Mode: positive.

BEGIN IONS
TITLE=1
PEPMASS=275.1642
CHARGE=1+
275.1644 100 precursor
257.1538 36 C17H21O2+
137.0963 34 C9H13O+
229.1590 33 C16H21O+
215.1433 26 C15H19O+
155.0625 20
145.1013 19 C11H13+
95.0857 19 C7H11+
119.0856 19 C9H11+
175.1116 18 C12H15O+
149.0960 18 C10H13O+
157.1016 18 C12H13+
173.0964 18 C12H13O+
191.1067 16 C12H15O2+
133.1012 16 C10H13+
123.0807 15 C8H11O+
171.1167 15 C13H15+
165.0915 14 C10H13O2+
107.0858 14 C8H11+
109.0647 14 C7H9O+
121.1010 14 C9H13+
159.1170 13 C12H15+
105.0700 13 C8H9+
257.1898 13
161.0961 12 C11H13O+
211.1480 12 C16H19+
187.1118 12 C13H15O+
93.0701 12 C7H9+
END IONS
The ion is C17H23O3+. Confidence 1.00. Elutes at 9.0 min.

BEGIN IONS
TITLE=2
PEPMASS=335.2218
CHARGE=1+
279.1593 100 C16H23O4+
155.0704 61 C8H11O3+
223.0968 61 C12H15O4+
335.2216 24 precursor
193.1589 21 C13H21O+
137.0962 17 C9H13O+
205.0862 15 C12H13O3+
155.1065 12 C9H15O2+
137.0599 8 C8H9O2+
107.0856 8 C8H11+
163.0755 8 C10H11O2+
151.1120 8 C10H15O+
318.1782 7
81.0336 6 C5H5O+
109.0649 6 C7H9O+
109.1013 6 C8H13+
125.0962 5 C8H13O+
113.0961 4 C7H13O+
300.1682 4
119.0857 4 C9H11+
97.0650 4 C6H9O+
95.0856 4
177.0911 4
161.0960 3
317.1746 3
261.1487 3
93.0699 3
317.2111 3
END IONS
Ion C20H31O4+, likely [M+H]+ of C20H30O4; structure open. Confidence 0.82. Elutes at 9.0 min.

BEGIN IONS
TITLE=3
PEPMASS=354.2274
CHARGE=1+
151.0755 100 C9H11O2+
155.1068 90 C9H15O2+
305.1748 75 C18H25O4+
109.0649 29 C7H9O+
165.0911 26 C10H13O2+
113.0962 25 C7H13O+
111.0806 23 C7H11O+
263.1644 23 C16H23O3+
205.1226 20 C13H17O2+
245.1544 20 C16H21O2+
247.1331 16
97.0649 15 C6H9O+
167.0706 13 C9H11O3+
287.1647 12 C18H23O3+
95.0856 12 C7H11+
145.1012 11 C11H13+
187.1118 11 C13H15O+
245.1178 10
125.0962 9 C8H13O+
167.1068 9 C10H15O2+
203.1432 8 C14H19O+
159.1170 8 C12H15+
107.0857 8 C8H11+
229.1233 7
195.1019 7 C11H15O3+
123.0805 7 C8H11O+
319.1918 7
163.1120 6 C11H15O+
END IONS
Ion C19H32NO5+, likely [M+NH4]+ of C19H28O5; structure open. Confidence 0.99. Elutes at 8.9 min.

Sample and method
Source given for the study: Ocean Environmental Samples
MS platform: Q Exactive
Sample: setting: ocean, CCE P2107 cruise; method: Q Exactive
Dataset: 220420 CCEP2107JA EnvMetabOrbi
Keywords: Ocean
Accession: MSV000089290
